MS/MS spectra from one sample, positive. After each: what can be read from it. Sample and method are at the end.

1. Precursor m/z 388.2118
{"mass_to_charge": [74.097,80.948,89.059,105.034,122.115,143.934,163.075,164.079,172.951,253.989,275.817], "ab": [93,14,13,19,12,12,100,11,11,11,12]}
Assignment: Composition C22H30NO5+; not identified further. Eluted at 1.6 min.
Fragment ions: 163.075: C10H11O2+ | 105.034: C7H5O+ | 74.097: C4H12N+

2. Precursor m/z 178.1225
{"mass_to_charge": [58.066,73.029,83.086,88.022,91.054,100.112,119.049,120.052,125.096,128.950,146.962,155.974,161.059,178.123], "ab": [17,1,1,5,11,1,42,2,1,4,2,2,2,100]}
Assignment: Composition C11H16NO+; not identified further. Eluted at 2.8 min.
Fragment ions: 178.123: C11H16NO+ (precursor) | 119.049: C8H7O+ (C3H9N lost) | 91.054: C7H7+ (C4H9NO lost) | 58.066: C3H8N+ (C8H8O lost)
Candidates for C11H16NO [M]+, with the chance of each: 34% (3-formylphenyl)methyl-trimethylazanium, C[N+](C)(C)Cc1cccc(C=O)c1 | 27% (2-formylphenyl)methyl-trimethylazanium, C[N+](C)(C)Cc1ccccc1C=O | 16% trimethyl(phenacyl)azanium, C[N+](C)(C)CC(=O)c1ccccc1 | 4% (4-formylphenyl)methyl-trimethylazanium, C[N+](C)(C)Cc1ccc(C=O)cc1 | 19% none of these

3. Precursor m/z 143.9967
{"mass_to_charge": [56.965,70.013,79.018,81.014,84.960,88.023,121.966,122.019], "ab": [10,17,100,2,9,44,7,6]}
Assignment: Not annotated. Eluted at 2.9 min.

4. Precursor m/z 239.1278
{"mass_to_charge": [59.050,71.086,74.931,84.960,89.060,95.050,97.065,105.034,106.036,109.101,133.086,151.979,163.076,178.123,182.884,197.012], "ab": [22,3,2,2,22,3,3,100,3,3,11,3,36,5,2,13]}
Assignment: Ion C13H19O4+, likely [M+H]+ of C13H18O4; structure open. Eluted at 3.3 min.
Fragment ions: 163.076: C10H11O2+ (C3H8O2 lost) | 133.086: C6H13O3+ (C7H6O lost) | 105.034: C7H5O+ (C6H14O3 lost) | 89.060: C4H9O2+ (C9H10O2 lost) | 59.050: C3H7O+ (C10H12O3 lost)
Candidates for C13H18O4 [M+H]+, with the chance of each: 14% 2-[2-(2-methoxyethoxy)ethoxy]-1-phenylethanone, COCCOCCOCC(=O)c1ccccc1 | 9% 1-(2-hydroxypropoxy)propan-2-yl benzoate, CC(O)COCC(C)OC(=O)c1ccccc1 | 77% none of these

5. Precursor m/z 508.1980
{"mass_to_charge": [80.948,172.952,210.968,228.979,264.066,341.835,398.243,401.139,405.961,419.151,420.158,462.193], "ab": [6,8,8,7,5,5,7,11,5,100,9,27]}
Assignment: Not annotated. Eluted at 3.7 min.

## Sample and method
Organism: Leptospira
Mass spectrometer: Q Exactive
Preparation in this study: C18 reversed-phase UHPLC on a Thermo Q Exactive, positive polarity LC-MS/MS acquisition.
Medium: EMJH medium
Method: C18 RP-UHPLC Q Exactive positive mode
